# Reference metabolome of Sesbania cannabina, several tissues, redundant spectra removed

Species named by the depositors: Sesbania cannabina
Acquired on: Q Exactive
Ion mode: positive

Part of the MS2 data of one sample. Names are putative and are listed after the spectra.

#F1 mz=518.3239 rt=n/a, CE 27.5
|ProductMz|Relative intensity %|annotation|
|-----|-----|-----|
|60.082|7|C3H10N+|
|71.074|4||
|86.097|34|C5H12N+|
|98.985|4||
|104.107|3||
|125.000|25|C2H6O4P+|
|184.073|100|C5H15NO4P+|
#F2 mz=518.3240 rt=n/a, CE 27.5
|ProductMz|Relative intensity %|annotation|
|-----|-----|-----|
|60.082|17|C3H10N+|
|67.055|2||
|71.074|7||
|81.071|2||
|86.097|54|C5H12N+|
|98.985|4|H4O4P+|
|104.107|98|C5H14NO+|
|125.000|31|C2H6O4P+|
|184.073|100|C5H15NO4P+|
|500.313|7|C26H47NO6P+ (loss of H2O)|
|518.324|15|C26H49NO7P+ precursor|
#F3 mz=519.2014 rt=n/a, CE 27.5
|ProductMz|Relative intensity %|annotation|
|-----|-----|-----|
|91.054|3||
|122.036|3||
|137.060|39|C8H9O2+|
|151.075|2||
|153.018|5|C7H5O4+|
|161.060|5|C10H9O2+|
|175.075|4||
|177.055|2||
|187.075|3||
|189.091|2||
|215.070|5|C13H11O3+|
|241.086|2||
|243.063|3||
|271.060|100|C15H11O5+|
|272.063|5||
|295.096|2||
|315.101|2||
|321.112|3||
|335.128|4|C21H19O4+|
|347.129|4|C22H19O4+|
|365.139|4|C22H21O5+|
|373.179|3||
|377.137|2||
|395.148|3||
|415.117|3||
|448.152|13|C26H24O7+•|
|449.158|3||
|461.158|3||
|501.192|5|C30H29O7+ (loss of H2O)|
|519.201|5|C30H31O8+ precursor|
#F4 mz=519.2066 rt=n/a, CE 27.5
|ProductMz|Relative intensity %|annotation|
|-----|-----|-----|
|67.055|12|C5H7+|
|69.071|9|C5H9+|
|79.055|13|C6H7+|
|81.071|24|C6H9+|
|83.050|14|C5H7O+|
|85.029|11|C4H5O2+|
|91.055|13|C7H7+|
|93.070|10|C7H9+|
|95.013|9|C5H3O2+|
|95.050|19|C6H7O+|
|97.065|16|C6H9O+|
|105.070|23|C8H9+|
|109.065|15|C7H9O+|
|121.065|11|C8H9O+|
|125.060|19|C7H9O2+|
|127.076|9|C7H11O2+|
|137.060|100|C8H9O2+|
|143.071|14|C7H11O3+|
|145.101|31|C11H13+|
|147.044|12|C9H7O2+|
|151.075|10|C9H11O2+|
|159.116|10|C12H15+|
|163.112|10|C11H15O+|
|173.096|20|C12H13O+|
|187.112|29|C13H15O+|
|191.106|15|C12H15O2+|
|205.122|27|C13H17O2+|
|209.117|17|C12H17O3+|
|215.106|24|C14H15O2+|
|233.116|17||
|251.127|35|C14H19O4+|
|271.059|16|C15H11O5+|
|343.176|16|C17H27O7+|
|347.128|9||
|365.138|12||
|448.151|30||
#F5 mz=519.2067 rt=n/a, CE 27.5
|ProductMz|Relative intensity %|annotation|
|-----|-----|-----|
|69.071|2||
|81.070|3||
|83.050|3||
|85.029|2||
|91.055|2||
|93.070|2||
|95.050|2||
|97.065|3||
|105.070|4|C8H9+|
|109.065|3||
|119.050|2||
|121.065|2||
|125.060|5|C7H9O2+|
|137.060|7|C8H9O2+|
|143.070|3||
|145.101|7|C11H13+|
|153.018|4|C7H5O4+|
|159.117|3||
|163.112|3||
|173.096|3||
|187.111|6|C13H15O+|
|191.107|3||
|205.122|5|C13H17O2+|
|209.117|2||
|215.107|7|C14H15O2+|
|233.117|4|C14H17O3+|
|251.127|4|C14H19O4+|
|271.060|100|C15H11O5+|
|272.063|4||
#F6 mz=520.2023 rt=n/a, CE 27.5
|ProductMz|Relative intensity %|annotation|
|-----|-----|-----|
|55.019|7|C3H3O+|
|57.034|15|C3H5O+|
|61.029|8|C2H5O2+|
|69.034|81|C4H5O+|
|71.050|5|C4H7O+|
|73.029|5|C3H5O2+|
|81.034|24|C5H5O+|
|83.050|7|C5H7O+|
|85.029|100|C4H5O2+|
|87.008|36|C3H3O3+|
|87.045|23|C4H7O2+|
|97.029|74|C5H5O2+|
|99.044|18|C5H7O2+|
|105.019|77|C3H5O4+|
|105.070|12|C8H9+|
|109.029|32|C6H5O2+|
|111.044|5|C6H7O2+|
|115.039|38|C5H7O3+|
|127.039|77|C6H7O3+|
|129.055|4|C6H9O3+|
|133.049|23|C5H9O4+|
|137.060|15|C8H9O2+|
|145.050|33|C6H9O4+|
|147.044|4|C9H7O2+|
|150.076|19|C5H12NO4+|
|159.029|11|C6H7O5+|
|177.055|5|C10H9O3+|
|189.039|5|C7H9O6+|
|213.039|9|C9H9O6+|
|213.091|6|C14H13O2+|
|231.050|34|C9H11O7+|
|241.071|6|C11H13O6+|
|249.060|11|C9H13O8+|
|327.071|8|C14H15O9+|
|345.080|14||
|363.091|5||
#F7 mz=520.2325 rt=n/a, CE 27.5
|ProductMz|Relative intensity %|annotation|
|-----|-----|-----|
|56.050|5|C3H6N+|
|58.996|16|C2H3S+|
|67.055|15|C5H7+|
|76.022|33|C2H6NS+|
|79.055|10|C6H7+|
|81.071|19|C6H9+|
|84.045|9|C4H6NO+|
|86.006|8|C3H4NS+|
|86.991|5|C3H3OS+|
|91.054|9|C7H7+|
|93.070|12|C7H9+|
|95.086|7|C7H11+|
|97.011|9|C5H5S+|
|102.055|5|C4H8NO2+|
|105.070|6|C8H9+|
|107.086|8|C8H11+|
|111.027|5|C6H7S+|
|116.017|25|C4H6NOS+|
|131.086|5|C10H11+|
|133.102|8|C10H13+|
|135.117|5|C10H15+|
|137.060|11|C8H9O2+|
|142.032|5|C6H8NOS+|
|144.012|8|C5H6NO2S+|
|149.132|7|C11H17+|
|162.022|21|C5H8NO3S+|
|177.127|6|C12H17O+|
|179.049|18||
|195.138|11|C12H19O2+|
|212.165|5|C12H22NO2+|
|252.141|8||
|270.150|20|C17H20NO2+|
|288.163|15|C14H26NO3S+|
|373.179|100|C17H29N2O5S+|
|445.200|8|C20H33N2O7S+ (loss of C2H5NO2)|
|520.229|4|C22H38N3O9S+ precursor|
#F8 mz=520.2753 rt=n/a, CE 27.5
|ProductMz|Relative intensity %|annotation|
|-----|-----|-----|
|55.055|14|C4H7+|
|67.055|21|C5H7+|
|69.034|15|C4H5O+|
|69.071|12|C5H9+|
|71.050|21|C4H7O+|
|79.055|25|C6H7+|
|81.071|59|C6H9+|
|85.029|14|C4H5O2+|
|87.008|16|C3H3O3+|
|91.055|25|C7H7+|
|93.070|39|C7H9+|
|95.086|19|C7H11+|
|97.029|14|C5H5O2+|
|99.081|20|C6H11O+|
|105.019|18|C3H5O4+|
|105.070|91|C8H9+|
|107.086|36|C8H11+|
|109.101|23|C8H13+|
|119.086|32|C9H11+|
|121.102|20|C9H13+|
|125.096|47|C8H13O+|
|127.039|12|C6H7O3+|
|127.076|14|C7H11O2+|
|131.085|12|C10H11+|
|133.101|100|C10H13+|
|137.060|20|C8H9O2+|
|143.107|76|C8H15O2+|
|145.101|14|C11H13+|
|147.116|38|C11H15+|
|149.133|12|C11H17+|
|151.112|13|C10H15O+|
|159.117|13|C12H15+|
|161.133|11|C12H17+|
|201.164|23|C15H21+|
|219.174|49|C15H23O+|
|237.185|13|C15H25O2+|
#F9 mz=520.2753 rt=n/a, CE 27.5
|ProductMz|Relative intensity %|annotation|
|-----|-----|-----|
|55.055|14|C4H7+|
|67.055|21|C5H7+|
|69.034|15|C4H5O+|
|69.071|12|C5H9+|
|71.050|21|C4H7O+|
|79.055|25|C6H7+|
|81.071|59|C6H9+|
|85.029|14|C4H5O2+|
|87.008|16|C3H3O3+|
|91.055|25|C7H7+|
|93.070|39|C7H9+|
|95.086|19|C7H11+|
|97.029|14|C5H5O2+|
|99.081|20|C6H11O+|
|105.019|18|C3H5O4+|
|105.070|91|C8H9+|
|107.086|36|C8H11+|
|109.101|23|C8H13+|
|119.086|32|C9H11+|
|121.102|20|C9H13+|
|125.096|47|C8H13O+|
|127.039|12|C6H7O3+|
|127.076|14|C7H11O2+|
|131.085|12|C10H11+|
|133.101|100|C10H13+|
|137.060|20|C8H9O2+|
|143.107|76|C8H15O2+|
|145.101|14|C11H13+|
|147.116|38|C11H15+|
|149.133|12|C11H17+|
|151.112|13|C10H15O+|
|159.117|13|C12H15+|
|161.133|11|C12H17+|
|201.164|23|C15H21+|
|219.174|49|C15H23O+|
|237.185|13|C15H25O2+|
#F10 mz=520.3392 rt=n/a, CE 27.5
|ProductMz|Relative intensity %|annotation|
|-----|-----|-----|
|60.082|18|C3H10N+|
|67.055|3||
|71.074|8||
|81.070|3||
|86.097|58|C5H12N+|
|95.086|2||
|98.985|5|H4O4P+|
|104.107|100|C5H14NO+|
|125.000|32|C2H6O4P+|
|184.073|99|C5H15NO4P+|
|502.329|8|C26H49NO6P+ (loss of H2O)|
|520.340|19|C26H51NO7P+ precursor|
#F11 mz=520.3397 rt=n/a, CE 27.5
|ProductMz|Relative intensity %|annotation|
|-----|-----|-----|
|60.082|7|C3H10N+|
|71.074|4||
|86.097|35|C5H12N+|
|98.985|3||
|104.107|3||
|125.000|24|C2H6O4P+|
|184.073|100|C5H15NO4P+|
#F12 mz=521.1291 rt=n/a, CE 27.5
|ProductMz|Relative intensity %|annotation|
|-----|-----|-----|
|67.019|5|C4H3O+|
|68.998|2||
|69.034|2||
|81.034|3||
|85.029|4|C4H5O2+|
|91.055|2||
|97.029|2||
|109.029|2||
|119.049|7|C8H7O+|
|121.065|3||
|127.039|4||
|147.044|22|C9H7O2+|
|153.018|87|C7H5O4+|
|171.029|38|C7H7O5+|
|179.034|2||
|273.076|100|C15H13O5+|
#F13 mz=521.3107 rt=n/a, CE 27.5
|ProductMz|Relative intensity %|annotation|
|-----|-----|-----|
|55.055|19|C4H7+|
|67.055|43|C5H7+|
|69.034|49|C4H5O+|
|69.071|32|C5H9+|
|79.055|35|C6H7+|
|81.034|42|C5H5O+|
|81.071|86|C6H9+|
|83.086|16|C6H11+|
|85.029|34|C4H5O2+|
|91.055|36|C7H7+|
|93.070|69|C7H9+|
|95.050|27|C6H7O+|
|95.086|100|C7H11+|
|97.029|19|C5H5O2+|
|105.070|45|C8H9+|
|107.086|66|C8H11+|
|109.101|54|C8H13+|
|111.045|17|C6H7O2+|
|119.086|45|C9H11+|
|121.101|45|C9H13+|
|123.117|21|C9H15+|
|127.039|24|C6H7O3+|
|131.086|23|C10H11+|
|133.101|42|C10H13+|
|135.117|30|C10H15+|
|137.096|16|C9H13O+|
|145.101|23|C11H13+|
|147.117|28|C11H15+|
|149.132|26|C11H17+|
|159.117|16|C12H15+|
|161.133|21|C12H17+|
|381.279|16|C26H37O2+|
|399.289|39|C26H39O3+|
|417.299|18|C26H41O4+|
|503.301|19|C29H43O7+ (loss of H2O)|
|521.310|26|C29H45O8+ precursor|
#F14 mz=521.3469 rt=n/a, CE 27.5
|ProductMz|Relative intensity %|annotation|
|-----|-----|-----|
|55.055|74|C4H7+|
|57.034|20|C3H5O+|
|67.055|100|C5H7+|
|69.071|24|C5H9+|
|79.055|65|C6H7+|
|81.070|75|C6H9+|
|83.086|43|C6H11+|
|91.055|68|C7H7+|
|93.070|62|C7H9+|
|95.086|34|C7H11+|
|97.102|76|C7H13+|
|105.070|68|C8H9+|
|107.086|56|C8H11+|
|109.101|49|C8H13+|
|117.070|16|C9H9+|
|119.086|62|C9H11+|
|121.101|27|C9H13+|
|125.096|58|C8H13O+|
|131.085|26|C10H11+|
|133.101|50|C10H13+|
|135.117|17|C10H15+|
|145.101|31|C11H13+|
|147.117|56|C11H15+|
|159.117|18|C12H15+|
|161.132|41|C12H17+|
|173.133|19|C13H17+|
|175.148|17|C13H19+|
|189.112|56|C9H17O4+|
|227.128|41|C12H19O4+|
|241.195|35|C18H25+|
|245.138|71|C12H21O5+|
|259.205|82|C18H27O+|
|275.201|20|C18H27O2+|
|333.243|44|C21H33O3+|
|336.263|21||
|503.336|22|C30H47O6+ (loss of H2O)|
#F15 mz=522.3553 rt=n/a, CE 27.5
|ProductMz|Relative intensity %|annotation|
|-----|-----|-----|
|60.082|18|C3H10N+|
|69.071|2||
|71.074|7||
|86.097|54|C5H12N+|
|98.985|4|H4O4P+|
|104.107|100|C5H14NO+|
|125.000|32|C2H6O4P+|
|184.073|99|C5H15NO4P+|
|504.345|7|C26H51NO6P+ (loss of H2O)|
|522.356|21|C26H53NO7P+ precursor|
#F16 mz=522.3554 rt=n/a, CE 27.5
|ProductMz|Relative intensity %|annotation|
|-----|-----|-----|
|60.082|7|C3H10N+|
|71.074|3||
|86.097|32|C5H12N+|
|98.985|4||
|104.107|3||
|125.000|23|C2H6O4P+|
|184.073|100|C5H15NO4P+|
#F17 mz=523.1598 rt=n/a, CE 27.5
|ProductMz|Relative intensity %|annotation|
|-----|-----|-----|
|55.019|3||
|55.055|3||
|67.055|6|C5H7+|
|81.071|7|C6H9+|
|91.055|6|C7H7+|
|93.070|6|C7H9+|
|95.086|5|C7H11+|
|105.070|5|C8H9+|
|119.086|3||
|121.065|4|C8H9O+|
|131.049|4||
|132.057|4||
|133.065|3||
|133.101|3||
|153.018|7|C7H5O4+|
|158.073|9||
|161.060|4|C10H9O2+|
|169.064|3||
|171.029|3||
|177.056|3||
|183.044|3||
|186.068|9||
|201.091|10|C13H13O2+|
|214.063|17|C13H10O3+•|
|225.055|3||
|242.058|6||
|257.081|15|C15H13O4+|
|270.052|5||
|285.076|81|C16H13O5+|
|297.074|3||
|300.063|3||
|313.070|100|C17H13O6+|
|315.086|17|C17H15O6+|
|493.150|6|C27H25O9+ (loss of CH2O)|
|505.150|47|C28H25O9+ (loss of H2O)|
|523.160|53|C28H27O10+ precursor|
#F18 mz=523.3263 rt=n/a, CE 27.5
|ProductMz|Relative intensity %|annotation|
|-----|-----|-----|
|55.019|13|C3H3O+|
|55.055|35|C4H7+|
|57.071|17|C4H9+|
|67.055|41|C5H7+|
|69.034|41|C4H5O+|
|69.071|54|C5H9+|
|79.055|30|C6H7+|
|81.034|22|C5H5O+|
|81.071|92|C6H9+|
|83.086|34|C6H11+|
|85.029|37|C4H5O2+|
|85.065|14|C5H9O+|
|87.008|15|C3H3O3+|
|91.055|27|C7H7+|
|93.070|44|C7H9+|
|95.086|100|C7H11+|
|97.029|18|C5H5O2+|
|97.102|15|C7H13+|
|105.070|38|C8H9+|
|107.086|55|C8H11+|
|109.102|55|C8H13+|
|111.044|14|C6H7O2+|
|111.081|13|C7H11O+|
|119.086|35|C9H11+|
|121.101|26|C9H13+|
|123.117|24|C9H15+|
|131.086|21|C10H11+|
|133.101|24|C10H13+|
|135.117|19|C10H15+|
|145.101|23|C11H13+|
|147.117|18|C11H15+|
|149.132|23|C11H17+|
|159.117|18|C12H15+|
|161.132|13|C12H17+|
|401.305|15|C26H41O3+|
|505.314|16||

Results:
F1 (518.3239): lysophosphatidylcholine; LPC 18:3; C26H48NO7P; [M+H]+.
F2 (518.3240): Fragments are those of a lysophosphatidylcholine. Mass fits LPC 18:3, C26H48NO7P, as [M+H]+. Double-bond position and branching are not determined.
F3 (519.2014): Tentative composition C30H31O8+.
F4 (519.2066): C23H35O13+ fits the precursor and fragments; [M+H]+ of C23H34O13. Structure not assigned.
F5 (519.2067): Ion formula C23H35O13+; adduct and structure open. (p = 0.91)
F6 (520.2023): Ion C22H34NO13+, likely [M+NH4]+ of C22H30O13; structure open. Likely class: Organooxygen compounds.
F7 (520.2325): Ion C22H38N3O9S+, likely [M+H]+ of C22H37N3O9S; structure open. Likely class: Carboxylic acids and derivatives.
F8 (520.2753): Ion C24H42NO11+, likely [M+NH4]+ of C24H38O11; structure open.
F9 (520.2753): Ion C24H42NO11+, likely [M+NH4]+ of C24H38O11; structure open. (p = 0.96)
F10 (520.3392): LPC 18:2, C26H50NO7P, [M+H]+; lysophosphatidylcholine by its class-specific fragments.
F11 (520.3397): Lipid: LPC 18:2 (C26H50NO7P, [M+H]+).
F12 (521.1291): Ion formula C24H25O13+; adduct and structure open. Likely class: Flavonoids. (p = 1.00)
F13 (521.3107): Ion formula C29H45O8+; adduct and structure open.
F14 (521.3469): Ion formula C30H49O7+; adduct and structure open.
F15 (522.3553): Lipid: LPC 18:1 (C26H52NO7P, [M+H]+). Double-bond position and branching are not determined.
F16 (522.3554): [M+H]+ of LPC 18:1, C26H52NO7P (rule-based lipid annotation). The chain is known only by its carbons and double bonds.
F17 (523.1598): Ion formula C28H27O10+; adduct and structure open. Likely class: Isoflavonoids. (p = 1.00)
F18 (523.3263): Ion formula C29H47O8+; adduct and structure open.
